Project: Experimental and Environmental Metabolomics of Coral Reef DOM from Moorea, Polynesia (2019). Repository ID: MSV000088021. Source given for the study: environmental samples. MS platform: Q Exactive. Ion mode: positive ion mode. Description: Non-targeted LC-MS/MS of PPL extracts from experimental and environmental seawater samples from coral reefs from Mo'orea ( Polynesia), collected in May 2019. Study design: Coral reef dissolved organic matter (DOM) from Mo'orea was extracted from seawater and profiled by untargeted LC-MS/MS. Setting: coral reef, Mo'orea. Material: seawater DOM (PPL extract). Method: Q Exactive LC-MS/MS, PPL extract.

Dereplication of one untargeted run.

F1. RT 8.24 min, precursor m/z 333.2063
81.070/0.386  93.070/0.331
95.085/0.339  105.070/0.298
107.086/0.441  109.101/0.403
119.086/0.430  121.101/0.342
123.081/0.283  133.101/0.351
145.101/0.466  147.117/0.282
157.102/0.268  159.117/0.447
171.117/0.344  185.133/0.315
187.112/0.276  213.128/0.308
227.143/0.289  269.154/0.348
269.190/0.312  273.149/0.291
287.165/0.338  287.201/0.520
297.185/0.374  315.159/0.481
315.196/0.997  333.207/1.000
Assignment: The ion is C20H29O4+.
Peak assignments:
81.070 C6H9+
93.070 C7H9+
95.085 C7H11+
105.070 C8H9+
107.086 C8H11+
109.101 C8H13+
119.086 C9H11+
121.101 C9H13+
123.081 C8H11O+
133.101 C10H13+
145.101 C11H13+ (C9H16O4 lost)
147.117 C11H15+ (C9H14O4 lost)
157.102 C12H13+ (C8H16O4 lost)
159.117 C12H15+ (C8H14O4 lost)
171.117 C13H15+ (C7H14O4 lost)
185.133 C14H17+ (C6H12O4 lost)
187.112 C13H15O+ (C7H14O3 lost)
213.128 C15H17O+ (C5H12O3 lost)
227.143 C16H19O+ (C4H10O3 lost)
269.154 C18H21O2+ (C2H8O2 lost)
269.190 C19H25O+ (CH2O2 + H2O lost)
273.149 C17H21O3+ (C3H8O lost)
287.165 C18H23O3+ (C2H6O lost)
287.201 C19H27O2+ (CH2O2 lost)
297.185 C20H25O2+ (2 H2O lost)
315.196 C20H27O3+ (H2O lost)
333.207 C20H29O4+ (precursor)

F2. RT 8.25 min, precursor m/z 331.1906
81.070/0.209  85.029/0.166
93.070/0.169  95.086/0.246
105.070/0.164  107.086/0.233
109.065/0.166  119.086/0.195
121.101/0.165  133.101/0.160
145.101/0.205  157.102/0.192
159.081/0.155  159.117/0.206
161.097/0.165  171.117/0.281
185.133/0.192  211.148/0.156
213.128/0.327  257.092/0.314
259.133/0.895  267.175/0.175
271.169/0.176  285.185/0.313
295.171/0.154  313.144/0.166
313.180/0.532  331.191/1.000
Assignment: The ion is C20H27O4+.
Peak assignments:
81.070 C6H9+
85.029 C4H5O2+
93.070 C7H9+
95.086 C7H11+
105.070 C8H9+
107.086 C8H11+
109.065 C7H9O+
119.086 C9H11+
121.101 C9H13+
133.101 C10H13+ (C10H14O4 lost)
145.101 C11H13+ (C9H14O4 lost)
157.102 C12H13+ (C8H14O4 lost)
159.081 C11H11O+ (C9H16O3 lost)
159.117 C12H15+ (C8H12O4 lost)
161.097 C11H13O+ (C9H14O3 lost)
171.117 C13H15+ (C7H12O4 lost)
185.133 C14H17+ (C6H10O4 lost)
211.148 C16H19+ (C4H8O4 lost)
213.128 C15H17O+ (C5H10O3 lost)
259.133 C16H19O3+ (C4H8O lost)
267.175 C19H23O+ (CH2O2 + H2O lost)
271.169 C18H23O2+ (C2H4O2 lost)
285.185 C19H25O2+ (CH2O2 lost)
313.180 C20H25O3+ (H2O lost)
331.191 C20H27O4+ (precursor)

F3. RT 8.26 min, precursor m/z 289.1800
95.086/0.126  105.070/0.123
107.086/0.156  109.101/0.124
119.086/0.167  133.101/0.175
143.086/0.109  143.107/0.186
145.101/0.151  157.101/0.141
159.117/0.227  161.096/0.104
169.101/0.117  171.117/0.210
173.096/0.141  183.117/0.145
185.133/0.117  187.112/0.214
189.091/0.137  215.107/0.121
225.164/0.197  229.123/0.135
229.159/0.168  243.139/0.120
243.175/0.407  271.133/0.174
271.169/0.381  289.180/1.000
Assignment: The ion is C18H25O3+.
Peak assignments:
95.086 C7H11+ (C11H14O3 lost)
105.070 C8H9+ (C10H16O3 lost)
107.086 C8H11+ (C10H14O3 lost)
109.101 C8H13+ (C10H12O3 lost)
119.086 C9H11+ (C9H14O3 lost)
133.101 C10H13+ (C8H12O3 lost)
143.086 C11H11+ (C7H14O3 lost)
143.107 C8H15O2+ (C10H10O lost)
145.101 C11H13+ (C7H12O3 lost)
157.101 C12H13+ (C6H12O3 lost)
159.117 C12H15+ (C6H10O3 lost)
161.096 C11H13O+ (C7H12O2 lost)
169.101 C13H13+ (C5H12O3 lost)
171.117 C13H15+ (C5H10O3 lost)
173.096 C12H13O+ (C6H12O2 lost)
183.117 C14H15+ (C4H10O3 lost)
185.133 C14H17+ (C4H8O3 lost)
187.112 C13H15O+ (C5H10O2 lost)
189.091 C12H13O2+ (C6H12O lost)
215.107 C14H15O2+ (C4H10O lost)
225.164 C17H21+ (CH2O2 + H2O lost)
229.123 C15H17O2+ (C3H8O lost)
229.159 C16H21O+ (C2H4O2 lost)
243.139 C16H19O2+ (C2H6O lost)
243.175 C17H23O+ (CH2O2 lost)
271.169 C18H23O2+ (H2O lost)
289.180 C18H25O3+ (precursor)

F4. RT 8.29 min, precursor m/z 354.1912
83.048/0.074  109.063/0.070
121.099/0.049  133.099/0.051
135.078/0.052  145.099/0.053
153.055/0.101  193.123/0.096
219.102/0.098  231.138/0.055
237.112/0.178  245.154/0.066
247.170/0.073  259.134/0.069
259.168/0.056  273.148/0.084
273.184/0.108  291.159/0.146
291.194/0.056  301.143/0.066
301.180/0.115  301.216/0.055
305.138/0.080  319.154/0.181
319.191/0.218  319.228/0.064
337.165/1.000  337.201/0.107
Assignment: Ion C18H28NO6+, likely [M+NH4]+ of C18H24O6; structure open.
Peak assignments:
153.055 C8H9O3+
193.123 C12H17O2+ (C6H11NO4 lost)
219.102 C13H15O3+ (C5H13NO3 lost)
231.138 C15H19O2+ (C3H9NO4 lost)
237.112 C13H17O4+ (C5H11NO2 lost)
245.154 C16H21O2+ (C2H7NO4 lost)
247.170 C16H23O2+ (C2H5NO4 lost)
291.159 C17H23O4+ (CH5NO2 lost)
301.143 C18H21O4+ (2 H2O + NH3 lost)
305.138 C17H21O5+ (CH7NO lost)
319.154 C18H23O5+ (H2O + NH3 lost)
337.165 C18H25O6+ (NH3 lost)

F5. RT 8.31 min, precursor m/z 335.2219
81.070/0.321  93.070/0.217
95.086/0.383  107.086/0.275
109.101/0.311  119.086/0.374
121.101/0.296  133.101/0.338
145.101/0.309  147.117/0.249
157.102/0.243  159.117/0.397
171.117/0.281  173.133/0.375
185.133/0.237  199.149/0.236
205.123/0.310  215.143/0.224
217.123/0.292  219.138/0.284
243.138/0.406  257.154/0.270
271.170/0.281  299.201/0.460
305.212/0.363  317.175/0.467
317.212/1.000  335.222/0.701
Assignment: The ion is C20H31O4+.
Peak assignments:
81.070 C6H9+
93.070 C7H9+
95.086 C7H11+
107.086 C8H11+
109.101 C8H13+
119.086 C9H11+
121.101 C9H13+
133.101 C10H13+
145.101 C11H13+ (C9H18O4 lost)
147.117 C11H15+ (C9H16O4 lost)
157.102 C12H13+ (C8H18O4 lost)
159.117 C12H15+ (C8H16O4 lost)
171.117 C13H15+ (C7H16O4 lost)
173.133 C13H17+ (C7H14O4 lost)
185.133 C14H17+ (C6H14O4 lost)
199.149 C15H19+ (C5H12O4 lost)
205.123 C13H17O2+ (C7H14O2 lost)
215.143 C15H19O+ (C5H12O3 lost)
217.123 C14H17O2+ (C6H14O2 lost)
219.138 C14H19O2+ (C6H12O2 lost)
257.154 C17H21O2+ (C3H10O2 lost)
271.170 C18H23O2+ (C2H8O2 lost)
299.201 C20H27O2+ (2 H2O lost)
305.212 C19H29O3+ (CH2O lost)
317.212 C20H29O3+ (H2O lost)
335.222 C20H31O4+ (precursor)

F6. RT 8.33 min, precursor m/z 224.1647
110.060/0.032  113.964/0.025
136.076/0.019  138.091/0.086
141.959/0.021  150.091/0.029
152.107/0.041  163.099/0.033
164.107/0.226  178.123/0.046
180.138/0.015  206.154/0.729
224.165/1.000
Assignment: Ion C13H22NO2+, likely [M+H]+ of C13H21NO2; structure open.
Peak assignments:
110.060 C6H8NO+ (C7H14O lost)
138.091 C8H12NO+ (C5H10O lost)
152.107 C9H14NO+ (C4H8O lost)
164.107 C10H14NO+ (C3H8O lost)
178.123 C11H16NO+ (C2H6O lost)
206.154 C13H20NO+ (H2O lost)
224.165 C13H22NO2+ (precursor)

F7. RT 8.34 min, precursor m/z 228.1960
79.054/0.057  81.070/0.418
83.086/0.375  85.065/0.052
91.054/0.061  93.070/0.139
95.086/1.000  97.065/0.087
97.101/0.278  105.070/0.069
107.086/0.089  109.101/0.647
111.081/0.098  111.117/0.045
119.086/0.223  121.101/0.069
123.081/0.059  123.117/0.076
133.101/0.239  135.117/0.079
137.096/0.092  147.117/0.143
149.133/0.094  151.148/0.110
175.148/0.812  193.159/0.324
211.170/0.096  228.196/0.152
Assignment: The ion is C13H26NO2+.
Peak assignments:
79.054 C6H7+ (C7H19NO2 lost)
81.070 C6H9+ (C7H17NO2 lost)
83.086 C6H11+ (C7H15NO2 lost)
85.065 C5H9O+ (C8H17NO lost)
91.054 C7H7+ (C6H19NO2 lost)
93.070 C7H9+ (C6H17NO2 lost)
95.086 C7H11+ (C6H15NO2 lost)
97.065 C6H9O+ (C7H17NO lost)
97.101 C7H13+ (C6H13NO2 lost)
105.070 C8H9+ (C5H17NO2 lost)
107.086 C8H11+ (C5H15NO2 lost)
109.101 C8H13+ (C5H13NO2 lost)
111.081 C7H11O+ (C6H15NO lost)
111.117 C8H15+ (C5H11NO2 lost)
119.086 C9H11+ (C4H15NO2 lost)
121.101 C9H13+ (C4H13NO2 lost)
123.081 C8H11O+ (C5H15NO lost)
123.117 C9H15+ (C4H11NO2 lost)
133.101 C10H13+ (C3H13NO2 lost)
135.117 C10H15+ (C3H11NO2 lost)
147.117 C11H15+ (C2H11NO2 lost)
149.133 C11H17+ (C2H9NO2 lost)
151.148 C11H19+ (C2H7NO2 lost)
175.148 C13H19+ (2 H2O + NH3 lost)
193.159 C13H21O+ (H2O + NH3 lost)
211.170 C13H23O2+ (NH3 lost)
228.196 C13H26NO2+ (precursor)

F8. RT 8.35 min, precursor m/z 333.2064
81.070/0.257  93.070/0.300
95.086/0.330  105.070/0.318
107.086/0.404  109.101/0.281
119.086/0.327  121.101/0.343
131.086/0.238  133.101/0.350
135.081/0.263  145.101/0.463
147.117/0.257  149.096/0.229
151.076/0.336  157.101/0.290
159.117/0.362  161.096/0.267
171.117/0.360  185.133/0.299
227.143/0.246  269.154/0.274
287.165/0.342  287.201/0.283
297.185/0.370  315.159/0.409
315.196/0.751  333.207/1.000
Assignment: The ion is C20H29O4+.
Peak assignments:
81.070 C6H9+
93.070 C7H9+
95.086 C7H11+
105.070 C8H9+
107.086 C8H11+
109.101 C8H13+
119.086 C9H11+
121.101 C9H13+
131.086 C10H11+
133.101 C10H13+
135.081 C9H11O+ (C11H18O3 lost)
145.101 C11H13+ (C9H16O4 lost)
147.117 C11H15+ (C9H14O4 lost)
149.096 C10H13O+ (C10H16O3 lost)
151.076 C9H11O2+ (C11H18O2 lost)
157.101 C12H13+ (C8H16O4 lost)
159.117 C12H15+ (C8H14O4 lost)
161.096 C11H13O+ (C9H16O3 lost)
171.117 C13H15+ (C7H14O4 lost)
185.133 C14H17+ (C6H12O4 lost)
227.143 C16H19O+ (C4H10O3 lost)
269.154 C18H21O2+ (C2H8O2 lost)
287.165 C18H23O3+ (C2H6O lost)
287.201 C19H27O2+ (CH2O2 lost)
297.185 C20H25O2+ (2 H2O lost)
315.196 C20H27O3+ (H2O lost)
333.207 C20H29O4+ (precursor)

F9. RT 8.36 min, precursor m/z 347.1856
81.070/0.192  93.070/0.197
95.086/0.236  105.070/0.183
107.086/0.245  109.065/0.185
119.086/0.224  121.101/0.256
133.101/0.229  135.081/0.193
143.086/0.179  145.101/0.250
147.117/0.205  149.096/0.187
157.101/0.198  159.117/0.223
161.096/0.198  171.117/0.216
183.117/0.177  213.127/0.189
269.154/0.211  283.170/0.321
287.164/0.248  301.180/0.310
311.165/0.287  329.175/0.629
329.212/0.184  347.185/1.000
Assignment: The ion is C20H27O5+.
Peak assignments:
81.070 C6H9+
93.070 C7H9+
95.086 C7H11+
105.070 C8H9+
107.086 C8H11+
109.065 C7H9O+
119.086 C9H11+
121.101 C9H13+
133.101 C10H13+
135.081 C9H11O+
143.086 C11H11+
145.101 C11H13+
147.117 C11H15+
149.096 C10H13O+ (C10H14O4 lost)
157.101 C12H13+ (C8H14O5 lost)
159.117 C12H15+ (C8H12O5 lost)
161.096 C11H13O+ (C9H14O4 lost)
171.117 C13H15+ (C7H12O5 lost)
183.117 C14H15+ (C6H12O5 lost)
213.127 C15H17O+ (C5H10O4 lost)
269.154 C18H21O2+ (C2H6O3 lost)
283.170 C19H23O2+ (CH2O2 + H2O lost)
287.164 C18H23O3+ (C2H4O2 lost)
301.180 C19H25O3+ (CH2O2 lost)
311.165 C20H23O3+ (2 H2O lost)
329.175 C20H25O4+ (H2O lost)
347.185 C20H27O5+ (precursor)

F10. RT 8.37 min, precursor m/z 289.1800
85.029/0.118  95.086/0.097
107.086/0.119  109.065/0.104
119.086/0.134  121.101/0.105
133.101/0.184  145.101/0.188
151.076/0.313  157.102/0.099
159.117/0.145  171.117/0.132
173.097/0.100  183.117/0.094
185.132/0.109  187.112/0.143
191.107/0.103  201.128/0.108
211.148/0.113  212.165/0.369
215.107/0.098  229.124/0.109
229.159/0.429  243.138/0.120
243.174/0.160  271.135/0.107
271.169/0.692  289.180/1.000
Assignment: The ion is C18H25O3+.
Peak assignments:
85.029 C4H5O2+
95.086 C7H11+ (C11H14O3 lost)
107.086 C8H11+ (C10H14O3 lost)
109.065 C7H9O+ (C11H16O2 lost)
119.086 C9H11+ (C9H14O3 lost)
121.101 C9H13+ (C9H12O3 lost)
133.101 C10H13+ (C8H12O3 lost)
145.101 C11H13+ (C7H12O3 lost)
151.076 C9H11O2+ (C9H14O lost)
157.102 C12H13+ (C6H12O3 lost)
159.117 C12H15+ (C6H10O3 lost)
171.117 C13H15+ (C5H10O3 lost)
173.097 C12H13O+ (C6H12O2 lost)
183.117 C14H15+ (C4H10O3 lost)
185.132 C14H17+ (C4H8O3 lost)
187.112 C13H15O+ (C5H10O2 lost)
191.107 C12H15O2+ (C6H10O lost)
201.128 C14H17O+ (C4H8O2 lost)
211.148 C16H19+ (C2H6O3 lost)
215.107 C14H15O2+ (C4H10O lost)
229.124 C15H17O2+ (C3H8O lost)
229.159 C16H21O+ (C2H4O2 lost)
243.138 C16H19O2+ (C2H6O lost)
243.174 C17H23O+ (CH2O2 lost)
271.169 C18H23O2+ (H2O lost)
289.180 C18H25O3+ (precursor)

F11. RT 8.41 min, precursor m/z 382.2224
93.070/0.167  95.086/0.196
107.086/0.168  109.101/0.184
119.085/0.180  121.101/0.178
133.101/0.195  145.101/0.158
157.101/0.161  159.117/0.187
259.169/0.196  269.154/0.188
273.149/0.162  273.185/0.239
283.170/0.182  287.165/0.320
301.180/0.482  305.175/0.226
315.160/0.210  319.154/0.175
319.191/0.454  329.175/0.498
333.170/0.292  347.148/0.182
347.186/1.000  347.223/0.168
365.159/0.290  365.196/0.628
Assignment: Ion C20H32NO6+, likely [M+NH4]+ of C20H28O6; structure open.
Peak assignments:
93.070 C7H9+
95.086 C7H11+
107.086 C8H11+
109.101 C8H13+
119.085 C9H11+
121.101 C9H13+
133.101 C10H13+
145.101 C11H13+
157.101 C12H13+
159.117 C12H15+
259.169 C17H23O2+ (C3H9NO4 lost)
269.154 C18H21O2+ (C2H11NO4 lost)
273.149 C17H21O3+ (C3H11NO3 lost)
273.185 C18H25O2+ (C2H7NO4 lost)
283.170 C19H23O2+ (CH9NO4 lost)
287.165 C18H23O3+ (C2H9NO3 lost)
301.180 C19H25O3+ (CH7NO3 lost)
305.175 C18H25O4+ (C2H7NO2 lost)
315.160 C19H23O4+ (CH9NO2 lost)
319.154 C18H23O5+ (C2H9NO lost)
319.191 C19H27O4+ (CH5NO2 lost)
329.175 C20H25O4+ (2 H2O + NH3 lost)
333.170 C19H25O5+ (CH7NO lost)
347.186 C20H27O5+ (H2O + NH3 lost)
365.196 C20H29O6+ (NH3 lost)

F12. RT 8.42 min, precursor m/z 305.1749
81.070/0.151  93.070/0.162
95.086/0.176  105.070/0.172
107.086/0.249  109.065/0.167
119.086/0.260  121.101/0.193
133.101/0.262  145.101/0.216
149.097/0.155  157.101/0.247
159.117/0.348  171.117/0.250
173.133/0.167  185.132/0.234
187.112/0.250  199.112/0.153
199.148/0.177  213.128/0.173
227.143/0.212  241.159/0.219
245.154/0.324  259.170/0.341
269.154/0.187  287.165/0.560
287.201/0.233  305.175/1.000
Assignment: The ion is C18H25O4+.
Peak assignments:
81.070 C6H9+
93.070 C7H9+
95.086 C7H11+
105.070 C8H9+
107.086 C8H11+ (C10H14O4 lost)
109.065 C7H9O+ (C11H16O3 lost)
119.086 C9H11+ (C9H14O4 lost)
121.101 C9H13+ (C9H12O4 lost)
133.101 C10H13+ (C8H12O4 lost)
145.101 C11H13+ (C7H12O4 lost)
149.097 C10H13O+ (C8H12O3 lost)
157.101 C12H13+ (C6H12O4 lost)
159.117 C12H15+ (C6H10O4 lost)
171.117 C13H15+ (C5H10O4 lost)
173.133 C13H17+ (C5H8O4 lost)
185.132 C14H17+ (C4H8O4 lost)
187.112 C13H15O+ (C5H10O3 lost)
199.112 C14H15O+ (C4H10O3 lost)
199.148 C15H19+ (C3H6O4 lost)
213.128 C15H17O+ (C3H8O3 lost)
227.143 C16H19O+ (C2H6O3 lost)
241.159 C17H21O+ (CH2O2 + H2O lost)
245.154 C16H21O2+ (C2H4O2 lost)
259.170 C17H23O2+ (CH2O2 lost)
269.154 C18H21O2+ (2 H2O lost)
287.165 C18H23O3+ (H2O lost)
305.175 C18H25O4+ (precursor)

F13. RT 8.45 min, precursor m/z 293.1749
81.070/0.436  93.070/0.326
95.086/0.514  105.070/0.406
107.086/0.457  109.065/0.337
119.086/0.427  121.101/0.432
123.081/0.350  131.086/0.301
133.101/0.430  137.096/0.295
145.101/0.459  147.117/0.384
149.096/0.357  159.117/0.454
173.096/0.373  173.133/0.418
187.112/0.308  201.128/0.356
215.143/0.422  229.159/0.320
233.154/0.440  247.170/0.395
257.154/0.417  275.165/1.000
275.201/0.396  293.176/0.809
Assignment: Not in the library, but it fragments like parthenolide (C=C1C(=O)OC2C1CCC(C)=CCCC1(C)OC21) offset by +44.0262 = +C2H4O. So [M+H]+ of C17H24O4. The scaffold is a hypothesis.
Peak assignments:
81.070 C6H9+
93.070 C7H9+
95.086 C7H11+ (C10H14O4 lost)
105.070 C8H9+ (C9H16O4 lost)
107.086 C8H11+ (C9H14O4 lost)
109.065 C7H9O+ (C10H16O3 lost)
119.086 C9H11+ (C8H14O4 lost)
121.101 C9H13+ (C8H12O4 lost)
123.081 C8H11O+ (C9H14O3 lost)
131.086 C10H11+ (C7H14O4 lost)
133.101 C10H13+ (C7H12O4 lost)
137.096 C9H13O+ (C8H12O3 lost)
145.101 C11H13+ (C6H12O4 lost)
147.117 C11H15+ (C6H10O4 lost)
149.096 C10H13O+ (C7H12O3 lost)
159.117 C12H15+ (C5H10O4 lost)
173.096 C12H13O+ (C5H12O3 lost)
187.112 C13H15O+ (C4H10O3 lost)
201.128 C14H17O+ (C3H8O3 lost)
215.143 C15H19O+ (C2H6O3 lost)
229.159 C16H21O+ (CH2O2 + H2O lost)
233.154 C15H21O2+ (C2H4O2 lost)
247.170 C16H23O2+ (CH2O2 lost)
257.154 C17H21O2+ (2 H2O lost)
275.165 C17H23O3+ (H2O lost)
293.176 C17H25O4+ (precursor)

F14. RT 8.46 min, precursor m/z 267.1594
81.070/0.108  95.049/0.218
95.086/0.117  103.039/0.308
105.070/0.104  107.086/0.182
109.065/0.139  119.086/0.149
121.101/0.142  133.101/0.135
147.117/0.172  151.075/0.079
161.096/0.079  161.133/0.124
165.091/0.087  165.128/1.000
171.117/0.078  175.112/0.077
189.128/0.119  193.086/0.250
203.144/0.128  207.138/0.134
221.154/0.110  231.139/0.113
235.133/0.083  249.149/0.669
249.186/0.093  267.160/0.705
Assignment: The ion is C15H23O4+.
Peak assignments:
81.070 C6H9+ (C9H14O4 lost)
95.049 C6H7O+ (C9H16O3 lost)
95.086 C7H11+ (C8H12O4 lost)
103.039 C4H7O3+ (C11H16O lost)
105.070 C8H9+ (C7H14O4 lost)
107.086 C8H11+ (C7H12O4 lost)
109.065 C7H9O+ (C8H14O3 lost)
119.086 C9H11+ (C6H12O4 lost)
121.101 C9H13+ (C6H10O4 lost)
133.101 C10H13+ (C5H10O4 lost)
147.117 C11H15+ (C4H8O4 lost)
151.075 C9H11O2+ (C6H12O2 lost)
161.096 C11H13O+ (C4H10O3 lost)
161.133 C12H17+ (C3H6O4 lost)
165.091 C10H13O2+ (C5H10O2 lost)
165.128 C11H17O+ (C4H6O3 lost)
171.117 C13H15+ (C2H8O4 lost)
175.112 C12H15O+ (C3H8O3 lost)
189.128 C13H17O+ (C2H6O3 lost)
193.086 C11H13O3+ (C4H10O lost)
203.144 C14H19O+ (CH2O2 + H2O lost)
207.138 C13H19O2+ (C2H4O2 lost)
221.154 C14H21O2+ (CH2O2 lost)
231.139 C15H19O2+ (2 H2O lost)
235.133 C14H19O3+ (CH4O lost)
249.149 C15H21O3+ (H2O lost)
267.160 C15H23O4+ (precursor)

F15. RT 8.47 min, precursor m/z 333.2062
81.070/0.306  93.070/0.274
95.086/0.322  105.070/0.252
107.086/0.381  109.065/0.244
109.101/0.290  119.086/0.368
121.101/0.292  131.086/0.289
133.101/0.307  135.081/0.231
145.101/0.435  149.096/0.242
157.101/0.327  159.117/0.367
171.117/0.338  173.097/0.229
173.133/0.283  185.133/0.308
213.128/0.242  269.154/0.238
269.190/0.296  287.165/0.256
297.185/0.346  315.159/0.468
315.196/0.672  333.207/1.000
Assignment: The ion is C20H29O4+.
Peak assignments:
81.070 C6H9+
93.070 C7H9+
95.086 C7H11+
105.070 C8H9+
107.086 C8H11+
109.065 C7H9O+
109.101 C8H13+
119.086 C9H11+
121.101 C9H13+
131.086 C10H11+
133.101 C10H13+
135.081 C9H11O+ (C11H18O3 lost)
145.101 C11H13+ (C9H16O4 lost)
149.096 C10H13O+ (C10H16O3 lost)
157.101 C12H13+ (C8H16O4 lost)
159.117 C12H15+ (C8H14O4 lost)
171.117 C13H15+ (C7H14O4 lost)
173.097 C12H13O+ (C8H16O3 lost)
173.133 C13H17+ (C7H12O4 lost)
185.133 C14H17+ (C6H12O4 lost)
213.128 C15H17O+ (C5H12O3 lost)
269.154 C18H21O2+ (C2H8O2 lost)
269.190 C19H25O+ (CH2O2 + H2O lost)
287.165 C18H23O3+ (C2H6O lost)
297.185 C20H25O2+ (2 H2O lost)
315.196 C20H27O3+ (H2O lost)
333.207 C20H29O4+ (precursor)

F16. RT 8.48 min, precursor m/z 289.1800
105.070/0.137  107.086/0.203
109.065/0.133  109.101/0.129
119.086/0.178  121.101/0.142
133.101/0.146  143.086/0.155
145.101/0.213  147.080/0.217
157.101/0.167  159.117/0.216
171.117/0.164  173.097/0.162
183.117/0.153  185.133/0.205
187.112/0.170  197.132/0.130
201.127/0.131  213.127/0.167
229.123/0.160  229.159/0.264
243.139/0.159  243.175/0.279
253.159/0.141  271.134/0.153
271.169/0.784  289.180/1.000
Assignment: The ion is C18H25O3+.
Peak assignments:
105.070 C8H9+ (C10H16O3 lost)
107.086 C8H11+ (C10H14O3 lost)
109.065 C7H9O+ (C11H16O2 lost)
109.101 C8H13+ (C10H12O3 lost)
119.086 C9H11+ (C9H14O3 lost)
121.101 C9H13+ (C9H12O3 lost)
133.101 C10H13+ (C8H12O3 lost)
143.086 C11H11+ (C7H14O3 lost)
145.101 C11H13+ (C7H12O3 lost)
147.080 C10H11O+ (C8H14O2 lost)
157.101 C12H13+ (C6H12O3 lost)
159.117 C12H15+ (C6H10O3 lost)
171.117 C13H15+ (C5H10O3 lost)
173.097 C12H13O+ (C6H12O2 lost)
183.117 C14H15+ (C4H10O3 lost)
185.133 C14H17+ (C4H8O3 lost)
187.112 C13H15O+ (C5H10O2 lost)
197.132 C15H17+ (C3H8O3 lost)
201.127 C14H17O+ (C4H8O2 lost)
213.127 C15H17O+ (C3H8O2 lost)
229.123 C15H17O2+ (C3H8O lost)
229.159 C16H21O+ (C2H4O2 lost)
243.139 C16H19O2+ (C2H6O lost)
243.175 C17H23O+ (CH2O2 lost)
253.159 C18H21O+ (2 H2O lost)
271.169 C18H23O2+ (H2O lost)
289.180 C18H25O3+ (precursor)

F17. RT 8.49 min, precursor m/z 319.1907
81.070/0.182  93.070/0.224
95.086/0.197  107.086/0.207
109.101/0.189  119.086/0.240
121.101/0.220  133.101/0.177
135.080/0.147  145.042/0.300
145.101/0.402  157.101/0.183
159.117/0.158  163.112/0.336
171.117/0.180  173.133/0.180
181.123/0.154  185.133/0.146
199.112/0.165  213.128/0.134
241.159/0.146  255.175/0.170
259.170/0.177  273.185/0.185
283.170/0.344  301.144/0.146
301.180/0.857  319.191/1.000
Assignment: The ion is C19H27O4+.
Peak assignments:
81.070 C6H9+
93.070 C7H9+
95.086 C7H11+
107.086 C8H11+
109.101 C8H13+
119.086 C9H11+
121.101 C9H13+ (C10H14O4 lost)
133.101 C10H13+ (C9H14O4 lost)
135.080 C9H11O+ (C10H16O3 lost)
145.101 C11H13+ (C8H14O4 lost)
157.101 C12H13+ (C7H14O4 lost)
159.117 C12H15+ (C7H12O4 lost)
163.112 C11H15O+ (C8H12O3 lost)
171.117 C13H15+ (C6H12O4 lost)
173.133 C13H17+ (C6H10O4 lost)
181.123 C11H17O2+ (C8H10O2 lost)
185.133 C14H17+ (C5H10O4 lost)
199.112 C14H15O+ (C5H12O3 lost)
213.128 C15H17O+ (C4H10O3 lost)
241.159 C17H21O+ (C2H6O3 lost)
255.175 C18H23O+ (CH2O2 + H2O lost)
259.170 C17H23O2+ (C2H4O2 lost)
273.185 C18H25O2+ (CH2O2 lost)
283.170 C19H23O2+ (2 H2O lost)
301.180 C19H25O3+ (H2O lost)
319.191 C19H27O4+ (precursor)

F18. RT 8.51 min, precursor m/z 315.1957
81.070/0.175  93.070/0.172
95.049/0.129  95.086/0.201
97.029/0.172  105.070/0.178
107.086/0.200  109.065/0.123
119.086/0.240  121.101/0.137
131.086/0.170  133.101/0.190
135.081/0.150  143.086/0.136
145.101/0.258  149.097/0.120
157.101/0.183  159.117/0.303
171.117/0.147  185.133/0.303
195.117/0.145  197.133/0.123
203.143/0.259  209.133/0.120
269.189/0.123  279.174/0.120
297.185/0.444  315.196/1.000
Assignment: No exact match. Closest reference: Cafestol, CC12CCc3occc3C1CCC13CC(CCC12)C(O)(CO)C3 ([M+H-H2O]+ 299.2006), shifted by +15.9949 (+O). That gives C20H27O3+. The scaffold is a hypothesis. Co-elutes with F15, which gives this ion as a fragment: possibly formed in the source.
Peak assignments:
81.070 C6H9+
93.070 C7H9+
95.049 C6H7O+
95.086 C7H11+
97.029 C5H5O2+
105.070 C8H9+
107.086 C8H11+
109.065 C7H9O+
119.086 C9H11+ (C11H16O3 lost)
121.101 C9H13+ (C11H14O3 lost)
131.086 C10H11+ (C10H16O3 lost)
133.101 C10H13+ (C10H14O3 lost)
135.081 C9H11O+ (C11H16O2 lost)
145.101 C11H13+ (C9H14O3 lost)
149.097 C10H13O+ (C10H14O2 lost)
157.101 C12H13+ (C8H14O3 lost)
159.117 C12H15+ (C8H12O3 lost)
171.117 C13H15+ (C7H12O3 lost)
197.133 C15H17+ (C5H10O3 lost)
203.143 C14H19O+ (C6H8O2 lost)
269.189 C19H25O+ (CH2O2 lost)
279.174 C20H23O+ (2 H2O lost)
297.185 C20H25O2+ (H2O lost)
315.196 C20H27O3+ (precursor)

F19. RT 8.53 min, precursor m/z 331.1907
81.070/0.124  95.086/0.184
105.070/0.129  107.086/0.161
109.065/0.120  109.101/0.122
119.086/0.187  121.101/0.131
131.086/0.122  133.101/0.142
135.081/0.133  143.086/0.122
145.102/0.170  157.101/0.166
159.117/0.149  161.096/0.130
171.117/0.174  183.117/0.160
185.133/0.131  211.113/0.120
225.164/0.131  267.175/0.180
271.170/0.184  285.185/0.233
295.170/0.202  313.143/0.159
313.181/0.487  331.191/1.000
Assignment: The ion is C20H27O4+.
Peak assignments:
81.070 C6H9+
95.086 C7H11+
105.070 C8H9+
107.086 C8H11+
109.065 C7H9O+
109.101 C8H13+
119.086 C9H11+
121.101 C9H13+
131.086 C10H11+
133.101 C10H13+ (C10H14O4 lost)
135.081 C9H11O+ (C11H16O3 lost)
143.086 C11H11+ (C9H16O4 lost)
145.102 C11H13+ (C9H14O4 lost)
157.101 C12H13+ (C8H14O4 lost)
159.117 C12H15+ (C8H12O4 lost)
161.096 C11H13O+ (C9H14O3 lost)
171.117 C13H15+ (C7H12O4 lost)
183.117 C14H15+ (C6H12O4 lost)
185.133 C14H17+ (C6H10O4 lost)
211.113 C15H15O+ (C5H12O3 lost)
225.164 C17H21+ (C3H6O4 lost)
267.175 C19H23O+ (CH2O2 + H2O lost)
271.170 C18H23O2+ (C2H4O2 lost)
285.185 C19H25O2+ (CH2O2 lost)
295.170 C20H23O2+ (2 H2O lost)
313.181 C20H25O3+ (H2O lost)
331.191 C20H27O4+ (precursor)

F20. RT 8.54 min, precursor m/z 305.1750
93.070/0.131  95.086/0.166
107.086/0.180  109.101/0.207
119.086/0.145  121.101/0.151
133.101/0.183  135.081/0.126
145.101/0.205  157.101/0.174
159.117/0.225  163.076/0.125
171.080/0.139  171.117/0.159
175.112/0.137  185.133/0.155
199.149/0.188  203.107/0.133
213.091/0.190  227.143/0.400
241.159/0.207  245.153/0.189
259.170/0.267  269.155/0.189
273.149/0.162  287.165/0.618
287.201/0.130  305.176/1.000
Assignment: The ion is C18H25O4+.
Peak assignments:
93.070 C7H9+
95.086 C7H11+
107.086 C8H11+ (C10H14O4 lost)
109.101 C8H13+ (C10H12O4 lost)
119.086 C9H11+ (C9H14O4 lost)
121.101 C9H13+ (C9H12O4 lost)
133.101 C10H13+ (C8H12O4 lost)
135.081 C9H11O+ (C9H14O3 lost)
145.101 C11H13+ (C7H12O4 lost)
157.101 C12H13+ (C6H12O4 lost)
159.117 C12H15+ (C6H10O4 lost)
163.076 C10H11O2+ (C8H14O2 lost)
171.080 C12H11O+ (C6H14O3 lost)
171.117 C13H15+ (C5H10O4 lost)
175.112 C12H15O+ (C6H10O3 lost)
185.133 C14H17+ (C4H8O4 lost)
199.149 C15H19+ (C3H6O4 lost)
203.107 C13H15O2+ (C5H10O2 lost)
227.143 C16H19O+ (C2H6O3 lost)
241.159 C17H21O+ (CH2O2 + H2O lost)
245.153 C16H21O2+ (C2H4O2 lost)
259.170 C17H23O2+ (CH2O2 lost)
269.155 C18H21O2+ (2 H2O lost)
273.149 C17H21O3+ (CH4O lost)
287.165 C18H23O3+ (H2O lost)
305.176 C18H25O4+ (precursor)
